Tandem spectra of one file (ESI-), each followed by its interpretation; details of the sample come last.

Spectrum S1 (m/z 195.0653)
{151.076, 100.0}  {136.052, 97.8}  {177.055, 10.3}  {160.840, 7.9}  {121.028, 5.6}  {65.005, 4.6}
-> Likely formula C10H12O4 ([M-H]-, ion C10H11O4-). Confidence 1.00.
Chance of each structure for C10H12O4 [M-H]-: 4-Methoxymelilotic acid, COc1ccc(CCC(=O)O)c(O)c1 (0.14); 3-(3-hydroxy-5-methoxyphenyl)propanoic acid, COc1cc(O)cc(CCC(=O)O)c1 (0.04); other (0.82)

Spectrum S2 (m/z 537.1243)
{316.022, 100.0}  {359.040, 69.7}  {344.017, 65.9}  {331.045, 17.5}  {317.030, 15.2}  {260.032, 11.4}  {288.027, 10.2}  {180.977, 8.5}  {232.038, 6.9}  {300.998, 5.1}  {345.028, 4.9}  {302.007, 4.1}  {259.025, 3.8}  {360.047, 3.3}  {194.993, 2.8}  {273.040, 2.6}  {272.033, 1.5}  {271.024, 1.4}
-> Likely formula C24H26O14 ([M-H]-, ion C24H25O14-). Confidence 0.95.
Chance of each structure for C24H26O14 [M-H]-: COc1cc(-c2oc3c(OC)c(O)c(OC)c(O)c3c(=O)c2OC2OC(CO)C(O)C(O)C2O)ccc1O (0.16); Isolimocitrol 3-glucoside, COc1ccc(-c2oc3c(OC)c(O)c(OC)c(O)c3c(=O)c2OC2OC(CO)C(O)C(O)C2O)cc1O (0.09); other (0.75)

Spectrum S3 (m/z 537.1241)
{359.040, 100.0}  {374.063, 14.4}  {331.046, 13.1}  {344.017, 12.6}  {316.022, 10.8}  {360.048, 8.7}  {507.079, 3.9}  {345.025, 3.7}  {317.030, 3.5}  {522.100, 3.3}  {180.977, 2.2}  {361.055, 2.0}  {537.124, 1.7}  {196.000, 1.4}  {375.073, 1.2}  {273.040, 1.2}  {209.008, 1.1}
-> Likely formula C24H26O14 ([M-H]-, ion C24H25O14-). Confidence 0.95.
Chance of each structure for C24H26O14 [M-H]-: COc1cc(-c2oc3c(OC)c(O)c(OC)c(O)c3c(=O)c2OC2OC(CO)C(O)C(O)C2O)ccc1O (0.16); Isolimocitrol 3-glucoside, COc1ccc(-c2oc3c(OC)c(O)c(OC)c(O)c3c(=O)c2OC2OC(CO)C(O)C(O)C2O)cc1O (0.09); other (0.75)

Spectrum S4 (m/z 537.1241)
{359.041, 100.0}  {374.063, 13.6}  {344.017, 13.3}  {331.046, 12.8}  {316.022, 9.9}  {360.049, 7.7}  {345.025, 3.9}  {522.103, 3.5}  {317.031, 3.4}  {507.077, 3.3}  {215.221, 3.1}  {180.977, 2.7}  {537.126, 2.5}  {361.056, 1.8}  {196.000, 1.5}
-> Likely formula C24H26O14 ([M-H]-, ion C24H25O14-). Likely class: Flavonoids. Confidence 0.95.
Chance of each structure for C24H26O14 [M-H]-: COc1cc(-c2oc3c(OC)c(O)c(OC)c(O)c3c(=O)c2OC2OC(CO)C(O)C(O)C2O)ccc1O (0.16); Isolimocitrol 3-glucoside, COc1ccc(-c2oc3c(OC)c(O)c(OC)c(O)c3c(=O)c2OC2OC(CO)C(O)C(O)C2O)cc1O (0.09); other (0.75)

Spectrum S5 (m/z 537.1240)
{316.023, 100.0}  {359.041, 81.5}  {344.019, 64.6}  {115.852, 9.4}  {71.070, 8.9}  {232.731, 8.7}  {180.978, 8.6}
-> Likely formula C24H26O14 ([M-H]-, ion C24H25O14-). Confidence 0.95.
Chance of each structure for C24H26O14 [M-H]-: COc1cc(-c2oc3c(OC)c(O)c(OC)c(O)c3c(=O)c2OC2OC(CO)C(O)C(O)C2O)ccc1O (0.16); Isolimocitrol 3-glucoside, COc1ccc(-c2oc3c(OC)c(O)c(OC)c(O)c3c(=O)c2OC2OC(CO)C(O)C(O)C2O)cc1O (0.09); other (0.75)
